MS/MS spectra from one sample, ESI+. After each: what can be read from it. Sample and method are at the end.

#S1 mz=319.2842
(89.0603,100),(151.0966,25) [C6H15O4+],(85.1018,19) [C6H13+],(133.0861,17),(107.0707,5) [C4H11O3+]
Result: Tentative: Triethylene Glycol Monododecyl Ether (C18H38O4, [M+H]+), CCCCCCCCCCCCOCCOCCOCCO, or a close isomer. Chain, branch and double-bond positions are not determined. It comes off at 653 s.

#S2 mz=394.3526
(89.0603,100),(195.1229,72) [C8H19O5+],(377.3262,60),(133.0861,51),(85.1018,36) [C6H13+]
(177.1122,10),(103.0394,9) [C4H7O3+],(151.0965,9) [C6H15O4+],(107.0706,7) [C4H11O3+],(113.0966,7) [C7H13O+]
(85.0653,7) [C5H9O+],(394.3508,6) [precursor],(81.0706,5) [C6H9+],(149.0235,4)
Result: Ion C21H48NO5+, likely [M+NH4]+ of C21H44O5; structure open. Class: Organooxygen compounds. (p = 0.91). It comes off at 652 s.
Chance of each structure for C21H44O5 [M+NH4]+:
2-[2-[2-(2-tridecoxyethoxy)ethoxy]ethoxy]ethanol, CCCCCCCCCCCCCOCCOCCOCCOCCO 0.13
2-[2-[2-(2-tridecan-7-yloxyethoxy)ethoxy]ethoxy]ethanol, CCCCCCC(CCCCCC)OCCOCCOCCOCCO 0.06
CCCCCCCCCCCC(C)OCCOCCOCCOCCO (in silico) 0.04
something else 0.77

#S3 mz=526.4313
(89.0603,100),(133.0862,76),(327.2016,37),(177.1124,17),(85.1020,4) [C6H13+]
Result: Ion C27H60NO8+, likely [M+NH4]+ of C27H56O8; structure open. Class: Organooxygen compounds. (p = 0.99). It comes off at 661 s.
Chance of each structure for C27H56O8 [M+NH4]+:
CCCCCCCCCCCCCOCCOCCOCCOCCOCCOCCOCCO 0.19
CCCCCCCCCCCC(C)OCCOCCOCCOCCOCCOCCOCCO (in silico) 0.10
something else 0.71

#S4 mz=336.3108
(151.0966,100) [C6H15O4+],(89.0603,89),(133.0861,22),(100.0762,22),(85.1018,15) [C6H13+]
(248.1728,13),(95.0861,10) [C7H11+],(319.2837,9),(81.0706,8) [C6H9+],(109.1016,6) [C8H13+]
(83.0862,6) [C6H11+],(97.1017,6) [C7H13+],(107.0708,5) [C4H11O3+]
Result: Composition C18H42NO4+; not identified further. Class: Organooxygen compounds. (p = 0.99). It comes off at 650 s.

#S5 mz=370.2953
(227.1278,100) [C12H19O4+],(121.0651,80) [C8H9O+],(165.0912,63) [C10H13O2+],(89.0603,29),(133.0862,23)
(85.1018,21) [C6H13+],(93.0705,15) [C7H9+],(167.0813,9),(262.0714,9),(91.0547,8) [C7H7+]
(139.0755,8) [C8H11O2+],(325.3297,7),(95.0496,7) [C6H7O+],(95.0862,6) [C7H11+],(147.0806,6) [C10H11O+]
(166.0754,5),(209.1164,5),(261.0688,5),(119.0859,4) [C9H11+],(109.1016,4) [C8H13+]
Result: Ion C21H40NO4+, likely [M+NH4]+ of C21H36O4; structure open. Class: Phenol ethers. (p = 0.97). It comes off at 644 s.
Chance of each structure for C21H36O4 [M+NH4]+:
CCCCCCC(C)(C)c1ccc(OCCOCCOCCO)cc1 0.29
something else 0.71

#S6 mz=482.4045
(89.0603,100),(133.0862,50),(465.3784,15),(283.1754,15) [C12H27O7+],(177.1124,15)
(85.1018,15) [C6H13+],(271.2634,4),(97.1017,4) [C7H13+]
Result: Ion C25H56NO7+, likely [M+NH4]+ of C25H52O7; structure open. Class: Organooxygen compounds. (p = 0.99). It comes off at 666 s.
Chance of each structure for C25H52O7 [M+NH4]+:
CCCCCCCCCCCCCOCCOCCOCCOCCOCCOCCO 0.30
CC(C)CCCCCCCCCCOCCOCCOCCOCCOCCOCCO 0.09
something else 0.61

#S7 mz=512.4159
(89.0603,100) [C4H9O2+],(133.0861,54),(85.1018,16) [C6H13+],(177.1123,15) [C8H17O4+],(495.3895,13)
(327.2015,8),(257.2475,7),(117.0913,5) [C6H13O2+],(301.2738,5),(97.1017,4) [C7H13+]
Result: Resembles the [M+NH4]+ spectrum of Polidocanol (CCCCCCCCCCCCOCCOCCOCCOCCOCCOCCOCCOCCOCCO, m/z 600.4681); the precursor differs by -C4H8O2. So [M+NH4]+ of C26H54O8. The formula is firmer than the structure. It comes off at 651 s.

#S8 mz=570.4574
(89.0603,100) [C4H9O2+],(133.0861,69),(371.2277,33),(177.1121,20) [C8H17O4+],(95.0860,5) [C7H11+]
(81.0705,5) [C6H9+],(107.0862,5) [C8H11+],(87.0447,5) [C4H7O2+],(85.1017,5) [C6H13+],(90.0554,4)
(239.1474,4)
Result: Ion C29H64NO9+, likely [M+NH4]+ of C29H60O9; structure open. Class: Organooxygen compounds. (p = 0.93). It comes off at 661 s.
Chance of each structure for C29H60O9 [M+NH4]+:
CCCCCCCCCCCC(C)OCCOCCOCCOCCOCCOCCOCCOCCO 0.26
CCCCCCCCCCCCCOCCOCCOCCOCCOCCOCCOCCOCCO 0.14
CCCCCCCCCCC(CC)OCCOCCOCCOCCOCCOCCOCCOCCO (in silico) 0.04
CCCCCCC(CCCCCC)OCCOCCOCCOCCOCCOCCOCCOCCO (in silico) 0.03
something else 0.53

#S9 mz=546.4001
(89.0603,100),(133.0862,69),(121.0651,43) [C8H9O+],(291.2317,32),(165.0911,32) [C10H13O2+]
(104.1075,28),(403.2322,21),(247.2056,19),(546.3996,19) [precursor],(529.3746,17) [C29H53O8+]
(177.1126,17),(149.0960,16) [C10H13O+],(85.1018,16) [C6H13+],(147.0805,15) [C10H11O+],(209.1168,14)
(135.0807,13) [C9H11O+],(93.0704,12) [C7H9+],(87.0447,12) [C4H7O2+],(81.0704,10) [C6H9+],(107.0860,9) [C8H11+]
(145.1016,9),(109.1018,9) [C8H13+],(91.0549,9) [C7H7+],(95.0863,7) [C7H11+],(163.1118,7) [C11H15O+]
(146.9825,7),(121.1016,7) [C9H13+],(119.0863,6) [C9H11+],(335.2596,6),(109.0653,6) [C7H9O+]
(159.1170,5) [C12H15+],(132.1022,5),(131.0856,5) [C10H11+],(175.1125,5) [C12H15O+],(95.0495,5) [C6H7O+]
(177.1273,5) [C12H17O+]
Result: Composition C29H56NO8+; not identified further. (p = 1.00). It comes off at 641 s.

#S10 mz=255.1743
(255.1746,100) [precursor],(135.0806,83) [C9H11O+],(209.1172,72),(237.1116,21),(171.1168,16) [C13H15+]
(107.0861,16) [C8H11+],(211.1483,13) [C16H19+],(213.1639,11) [C16H21+],(153.0549,11),(117.0703,8) [C9H9+]
(237.1638,7) [C18H21+],(111.0445,7),(93.0704,6) [C7H9+],(191.1067,6),(119.0857,6) [C9H11+]
(199.1121,6) [C14H15O+],(105.0704,6) [C8H9+],(173.1326,6) [C13H17+],(79.0550,6) [C6H7+],(109.0652,5) [C7H9O+]
(133.1014,5),(157.1013,5) [C12H13+],(197.1326,5) [C15H17+],(81.0705,5) [C6H9+],(91.0549,5) [C7H7+]
(121.1014,5) [C9H13+],(185.0963,5) [C13H13O+],(169.1015,5) [C13H13+],(145.1013,5),(95.0862,5) [C7H11+]
(196.1248,5),(240.1142,4),(195.1168,4) [C15H15+],(185.1325,4) [C14H17+],(222.1406,4)
(83.0499,4) [C5H7O+]
Result: Composition C18H23O+; not identified further. (p = 0.96). It comes off at 641 s.
Chance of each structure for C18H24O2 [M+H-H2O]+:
CC(=CC=CC(C)=CC(=O)O)C=C1CCCC(C)=C1C 0.14
something else 0.86

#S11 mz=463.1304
(299.0620,100) [C16H13NO3S+•],(223.0637,56),(225.0431,53),(91.0580,18) [C4H11S+],(167.0555,17)
(355.0700,15) [C19H10F3N2O2+],(281.0507,14) [C16H11NO2S+•],(285.0097,13),(283.0300,12) [C15H9NO3S+•],(227.0226,12)
(149.0449,12),(359.0291,5),(81.0705,5),(297.0824,5),(133.1017,4)
Result: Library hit: CC1CN(c2ccc(OC(F)(F)F)cc2)CC(C)N1S(=O)(=O)c1cccc2c1CC(C(=O)O)C2; C23H25F3N2O5S; [M+H-2H2O]+. It comes off at 654 s.

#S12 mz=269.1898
(269.1904,100) [precursor],(213.1275,75) [C15H17O+],(227.1432,51) [C16H19O+],(171.0805,36) [C12H11O+],(113.0965,35) [C7H13O+]
(139.0027,14),(157.0132,10),(251.1432,10),(228.2321,7),(95.0862,7) [C7H11+]
(133.1013,6),(226.1358,6),(81.0705,5) [C6H9+],(236.1193,4),(107.0860,4) [C8H11+]
(121.1012,4) [C9H13+],(109.1018,4) [C8H13+],(185.0962,4) [C13H13O+],(209.1328,4) [C16H17+],(99.0809,4) [C6H11O+]
(149.0963,3) [C10H13O+]
Result: Composition C19H25O+; not identified further. (p = 0.97). It comes off at 647 s.

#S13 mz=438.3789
(89.0603,100),(133.0861,74),(239.1491,45) [C10H23O6+],(421.3527,37),(85.1018,27) [C6H13+]
(177.1123,11),(151.0965,7) [C6H15O4+],(107.0861,6) [C8H11+],(97.1017,5) [C7H13+],(103.0395,5) [C4H7O3+]
(83.0862,5) [C6H11+],(195.1216,4),(95.0860,4) [C7H11+]
Result: Ion C23H52NO6+, likely [M+NH4]+ of C23H48O6; structure open. Class: Organooxygen compounds. (p = 0.97). It comes off at 652 s.
Chance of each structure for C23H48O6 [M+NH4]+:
2-[2-[2-[2-(2-tridecoxyethoxy)ethoxy]ethoxy]ethoxy]ethanol, CCCCCCCCCCCCCOCCOCCOCCOCCOCCO 0.30
something else 0.70

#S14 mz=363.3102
(89.0603,100),(133.0861,38),(195.1228,20) [C8H19O5+],(85.1018,15) [C6H13+],(177.1122,6)
(151.0966,6) [C6H15O4+],(363.3103,6) [precursor],(107.0707,6) [C4H11O3+]
Result: Composition C20H43O5+; not identified further. Class: Organooxygen compounds. (p = 1.00). It comes off at 653 s.

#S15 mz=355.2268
(133.1013,100),(355.2270,70) [precursor],(93.0704,68) [C7H9+],(175.1119,67) [C12H15O+],(105.0703,64) [C8H9+]
(91.0547,61) [C7H7+],(107.0860,60) [C8H11+],(147.1170,59) [C11H15+],(119.0859,57) [C9H11+],(135.0807,53) [C9H11O+]
(131.0858,53) [C10H11+],(95.0861,51) [C7H11+],(213.1276,44) [C15H17O+],(157.1014,43) [C12H13+],(81.0706,42) [C6H9+]
(129.0701,40) [C10H9+],(79.0549,40) [C6H7+],(323.2012,38) [C22H27O2+],(161.0963,37) [C11H13O+],(117.0704,34) [C9H9+]
(145.1013,34),(133.0651,34) [C9H9O+],(309.2203,33),(109.1017,33) [C8H13+],(121.1016,32) [C9H13+]
(183.1170,31) [C14H15+],(143.0858,31) [C11H11+],(147.0804,29) [C10H11O+],(171.1172,27) [C13H15+],(159.1167,27) [C12H15+]
(225.1276,26) [C16H17O+],(239.1432,24) [C17H19O+],(197.1325,24) [C15H17+],(185.0961,23) [C13H13O+],(159.0806,23) [C11H11O+]
(199.1123,22) [C14H15O+]
Result: Composition C23H31O3+; not identified further. (p = 1.00). It comes off at 643 s.

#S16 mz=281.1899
(281.1903,100) [precursor],(161.0961,28) [C11H13O+],(171.1171,20) [C13H15+],(133.1014,19),(119.0859,18) [C9H11+]
(143.0857,16) [C11H11+],(105.0703,16) [C8H9+],(109.1015,13) [C8H13+],(159.0805,13) [C11H11O+],(107.0859,12) [C8H11+]
(93.0704,12) [C7H9+],(95.0860,12) [C7H11+],(225.1274,11) [C16H17O+],(157.1015,10) [C12H13+],(81.0706,10) [C6H9+]
(197.1326,8) [C15H17+],(91.0549,8) [C7H7+],(131.0857,8) [C10H11+],(263.1804,8) [C20H23+],(121.1013,8) [C9H13+]
(221.1336,7) [C17H17+],(169.1014,6) [C13H13+],(199.1480,6) [C15H19+],(156.0937,6) [C12H12+•],(207.1177,6) [C16H15+]
(123.1175,5) [C9H15+],(173.1323,5) [C13H17+],(183.1173,5) [C14H15+],(83.0861,5) [C6H11+],(145.1013,5)
(135.0810,5) [C9H11O+],(185.1331,5) [C14H17+],(95.0497,5) [C6H7O+],(159.1170,5) [C12H15+],(147.1172,5) [C11H15+]
(195.1172,5) [C15H15+]
Result: Composition C20H25O+; not identified further. (p = 1.00). It comes off at 648 s.

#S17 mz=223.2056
(223.2058,100) [precursor],(125.0964,16) [C8H13O+],(153.1274,8) [C10H17O+],(149.0236,5),(107.0859,5) [C8H11+]
(209.0112,4),(207.0311,4),(97.0651,4) [C6H9O+],(83.0863,4) [C6H11+],(95.0862,4) [C7H11+]
(109.1018,4) [C8H13+],(81.0705,3) [C6H9+],(111.0807,3) [C7H11O+],(83.0498,3) [C5H7O+],(121.1011,3) [C9H13+]
(163.1117,3),(93.0704,3) [C7H9+],(91.0578,2),(135.1168,2) [C10H15+],(85.1017,2) [C6H13+]
(205.1945,1),(167.1429,1) [C11H19O+],(139.1116,1) [C9H15O+],(123.0804,1) [C8H11O+],(123.1172,1) [C9H15+]
(210.9906,1),(97.1013,1) [C7H13+],(79.0550,1) [C6H7+],(159.1170,1),(195.1164,1)
(149.1329,1) [C11H17+],(181.1591,1) [C12H21O+],(176.9857,1),(113.0961,1) [C7H13O+],(208.1259,1)
Result: Ion C15H27O+, likely [M+H]+ of C15H26O; structure open. (p = 0.96). It comes off at 652 s.
Chance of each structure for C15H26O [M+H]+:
3-heptyl-5,5-dimethylcyclohex-2-en-1-one, CCCCCCCC1=CC(=O)CC(C)(C)C1 0.43
something else 0.57

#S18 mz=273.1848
(273.1852,100) [precursor],(217.1591,22) [C15H21O+],(145.1015,18),(255.1752,16) [C18H23O+],(119.0860,16) [C9H11+]
(133.1014,15),(157.1013,15) [C12H13+],(135.1172,13) [C10H15+],(213.1649,11) [C16H21+],(107.0860,11) [C8H11+]
(147.1170,11) [C11H15+],(109.1015,11) [C8H13+],(121.1016,11) [C9H13+],(95.0860,11) [C7H11+],(175.1493,10) [C13H19+]
(231.1759,10) [C16H23O+],(171.1168,10) [C13H15+],(173.1329,10) [C13H17+],(123.1169,10) [C9H15+],(189.1279,10) [C13H17O+]
(125.0600,10) [C7H9O2+],(81.0706,9) [C6H9+],(105.0704,9) [C8H9+],(151.0753,9) [C9H11O2+],(135.0809,8) [C9H11O+]
(85.0292,8) [C4H5O2+],(255.2110,8),(175.1121,8) [C12H15O+],(90.0555,8),(219.1776,7)
(93.0704,7) [C7H9+],(159.1171,7) [C12H15+],(149.0961,7) [C10H13O+],(149.0603,7) [C9H9O2+],(149.1325,6) [C11H17+]
(131.0861,6) [C10H11+]
Result: Composition C18H25O2+; not identified further. Possibly formed in the source. (p = 0.99). It comes off at 658 s.

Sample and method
Instrument: Q Exactive
Study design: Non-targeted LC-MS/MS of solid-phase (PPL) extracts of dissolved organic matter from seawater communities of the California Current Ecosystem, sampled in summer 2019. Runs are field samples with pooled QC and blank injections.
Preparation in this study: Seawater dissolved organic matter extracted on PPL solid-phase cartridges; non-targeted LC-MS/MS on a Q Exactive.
Run type: pooled QC
Data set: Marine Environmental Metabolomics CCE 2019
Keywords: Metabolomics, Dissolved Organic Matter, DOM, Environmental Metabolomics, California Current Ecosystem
